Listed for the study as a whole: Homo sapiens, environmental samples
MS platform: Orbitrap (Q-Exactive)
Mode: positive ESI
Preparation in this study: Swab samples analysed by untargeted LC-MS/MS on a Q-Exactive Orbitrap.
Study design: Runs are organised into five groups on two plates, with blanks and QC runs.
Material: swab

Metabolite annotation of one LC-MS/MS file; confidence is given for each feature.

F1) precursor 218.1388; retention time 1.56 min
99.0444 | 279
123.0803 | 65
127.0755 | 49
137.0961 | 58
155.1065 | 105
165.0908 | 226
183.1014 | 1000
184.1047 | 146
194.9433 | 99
Likely formula C10H16O4 ([M+NH4]+, ion C10H20NO4+).
Structure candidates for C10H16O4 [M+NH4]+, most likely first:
  6,9-dioxo-decanoic acid, CC(=O)CCC(=O)CCCCC(=O)O 0.18
  other 0.82
Fragment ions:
  99.0444 C5H7O2+
  127.0755 C7H11O2+ (C3H9NO2 lost)
  137.0961 C9H13O+ (CH7NO3 lost)
  155.1065 C9H15O2+ (CH5NO2 lost)
  165.0908 C10H13O2+ (2 H2O + NH3 lost)
  183.1014 C10H15O3+ (H2O + NH3 lost)

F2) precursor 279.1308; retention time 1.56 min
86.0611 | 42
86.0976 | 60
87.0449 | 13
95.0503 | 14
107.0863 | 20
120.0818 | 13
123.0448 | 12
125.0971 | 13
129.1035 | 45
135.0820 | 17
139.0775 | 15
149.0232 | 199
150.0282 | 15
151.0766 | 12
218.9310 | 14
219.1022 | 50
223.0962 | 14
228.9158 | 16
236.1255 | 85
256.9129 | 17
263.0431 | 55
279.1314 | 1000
Not annotated.

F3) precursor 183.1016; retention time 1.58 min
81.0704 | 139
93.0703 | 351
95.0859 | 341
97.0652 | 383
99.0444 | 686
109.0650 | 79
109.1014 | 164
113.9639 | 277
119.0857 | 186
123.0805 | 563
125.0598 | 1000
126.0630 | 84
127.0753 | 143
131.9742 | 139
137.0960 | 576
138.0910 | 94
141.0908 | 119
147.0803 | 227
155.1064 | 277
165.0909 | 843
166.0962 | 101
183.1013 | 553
Ion formula C10H15O3+; adduct and structure open.
Fragment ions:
  81.0704 C6H9+
  93.0703 C7H9+ (C3H6O3 lost)
  95.0859 C7H11+ (C3H4O3 lost)
  97.0652 C6H9O+ (C4H6O2 lost)
  99.0444 C5H7O2+ (C5H8O lost)
  109.0650 C7H9O+ (C3H6O2 lost)
  109.1014 C8H13+ (C2H2O3 lost)
  119.0857 C9H11+ (CH2O2 + H2O lost)
  125.0598 C7H9O2+ (C3H6O lost)
  127.0753 C7H11O2+ (C3H4O lost)
  137.0960 C9H13O+ (CH2O2 lost)
  141.0908 C8H13O2+ (C2H2O lost)
  147.0803 C10H11O+ (2 H2O lost)
  155.1064 C9H15O2+ (CO lost)
  165.0909 C10H13O2+ (H2O lost)
  183.1013 C10H15O3+ precursor

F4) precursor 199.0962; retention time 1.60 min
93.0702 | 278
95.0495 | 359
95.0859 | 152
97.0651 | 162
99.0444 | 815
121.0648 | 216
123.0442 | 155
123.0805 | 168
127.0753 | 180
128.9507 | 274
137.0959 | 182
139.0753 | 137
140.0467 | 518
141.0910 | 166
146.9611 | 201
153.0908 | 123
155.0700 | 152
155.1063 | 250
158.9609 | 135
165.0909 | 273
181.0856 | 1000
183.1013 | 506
Ion formula C10H15O4+; adduct and structure open.
Fragment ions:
  93.0702 C7H9+
  95.0495 C6H7O+
  95.0859 C7H11+
  97.0651 C6H9O+
  99.0444 C5H7O2+
  121.0648 C8H9O+ (C2H6O3 lost)
  123.0442 C7H7O2+ (C3H8O2 lost)
  127.0753 C7H11O2+ (C3H4O2 lost)
  137.0959 C9H13O+ (CH2O3 lost)
  139.0753 C8H11O2+ (C2H4O2 lost)
  140.0467 C7H8O3+•
  141.0910 C8H13O2+ (C2H2O2 lost)
  153.0908 C9H13O2+ (CH2O2 lost)
  155.0700 C8H11O3+ (C2H4O lost)
  155.1063 C9H15O2+ (CO2 lost)
  181.0856 C10H13O3+ (H2O lost)

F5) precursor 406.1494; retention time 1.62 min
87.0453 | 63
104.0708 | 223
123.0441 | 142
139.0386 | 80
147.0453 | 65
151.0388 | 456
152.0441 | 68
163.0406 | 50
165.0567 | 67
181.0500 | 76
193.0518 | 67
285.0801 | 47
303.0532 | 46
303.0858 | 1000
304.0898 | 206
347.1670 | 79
Likely formula C20H23NO8 ([M+H]+, ion C20H24NO8+). Class: Flavonoids.
Structure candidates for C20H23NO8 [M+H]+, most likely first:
  O=C(O)CCCNCc1c(O)cc(O)c2c1OC(c1ccc(O)c(O)c1)C(O)C2 (in silico) 0.20
  other 0.80
Fragment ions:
  104.0708 C4H10NO2+
  123.0441 C7H7O2+
  139.0386 C7H7O3+
  151.0388 C8H7O3+
  181.0500 C9H9O4+
  303.0858 C16H15O6+

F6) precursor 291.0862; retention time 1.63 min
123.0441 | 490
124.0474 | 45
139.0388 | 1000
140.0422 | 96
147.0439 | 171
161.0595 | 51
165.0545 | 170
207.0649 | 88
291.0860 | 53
Neutral formula C15H14O6 ([M+H]+); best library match epicatechin, SMILES Oc1cc(O)c2c(c1)OC(c1ccc(O)c(O)c1)C(O)C2. Ambiguous: 3`,4,4`,5,7-Pentahydroxyflavan (Oc1cc(O)c2c(c1)OC(c1ccc(O)c(O)c1)CC2O) fits too. Compound class: Flavonoids.
Fragment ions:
  123.0441 C7H7O2+
  139.0388 C7H7O3+
  147.0439 C9H7O2+
  161.0595 C10H9O2+
  165.0545 C9H9O3+
  207.0649 C11H11O4+ (C4H4O2 lost)
  291.0860 C15H15O6+ precursor

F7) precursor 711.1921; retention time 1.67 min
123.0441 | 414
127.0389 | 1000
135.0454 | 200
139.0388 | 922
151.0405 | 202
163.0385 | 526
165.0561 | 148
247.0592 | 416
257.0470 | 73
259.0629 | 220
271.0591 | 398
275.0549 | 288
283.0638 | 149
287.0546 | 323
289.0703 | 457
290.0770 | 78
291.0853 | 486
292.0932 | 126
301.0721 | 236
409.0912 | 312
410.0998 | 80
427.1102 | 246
Likely formula C35H34O16 ([M+H]+, ion C35H35O16+). Class: Flavonoids.
Structure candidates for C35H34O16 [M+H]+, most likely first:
  Oc1cc(O)c2c(c1)OC(c1ccc(O)c(O)c1)C(OC1OCC(O)C(O)C1O)C2c1c(O)cc(O)c2c1OC(c1ccc(O)c(O)c1)C(O)C2 (in silico) 0.16
  Oc1cc(O)c2c(c1)OC(c1ccc(O)c(O)c1)C(O)C2c1c(OC2OCC(O)C(O)C2O)cc(O)c2c1OC(c1ccc(O)c(O)c1)C(O)C2 0.06
  other 0.78
Fragment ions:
  123.0441 C7H7O2+
  127.0389 C6H7O3+
  139.0388 C7H7O3+
  163.0385 C9H7O3+
  247.0592 C13H11O5+
  271.0591 C15H11O5+
  275.0549 C14H11O6+
  287.0546 C15H11O6+
  289.0703 C15H13O6+
  291.0853 C15H15O6+
  292.0932 C15H16O6+•
  409.0912 C22H17O8+

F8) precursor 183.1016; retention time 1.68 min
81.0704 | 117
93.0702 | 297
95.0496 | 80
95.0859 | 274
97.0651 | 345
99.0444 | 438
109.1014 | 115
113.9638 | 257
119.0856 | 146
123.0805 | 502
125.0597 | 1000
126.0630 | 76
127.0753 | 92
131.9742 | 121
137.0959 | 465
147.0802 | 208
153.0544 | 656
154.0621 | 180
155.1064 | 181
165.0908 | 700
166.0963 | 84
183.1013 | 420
Ion formula C10H15O3+; adduct and structure open.
Fragment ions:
  81.0704 C6H9+
  93.0702 C7H9+ (C3H6O3 lost)
  95.0496 C6H7O+ (C4H8O2 lost)
  95.0859 C7H11+ (C3H4O3 lost)
  97.0651 C6H9O+ (C4H6O2 lost)
  99.0444 C5H7O2+ (C5H8O lost)
  109.1014 C8H13+ (C2H2O3 lost)
  119.0856 C9H11+ (CH2O2 + H2O lost)
  125.0597 C7H9O2+ (C3H6O lost)
  127.0753 C7H11O2+ (C3H4O lost)
  137.0959 C9H13O+ (CH2O2 lost)
  147.0802 C10H11O+ (2 H2O lost)
  153.0544 C8H9O3+ (C2H6 lost)
  154.0621 C8H10O3+•
  155.1064 C9H15O2+ (CO lost)
  165.0908 C10H13O2+ (H2O lost)
  183.1013 C10H15O3+ precursor
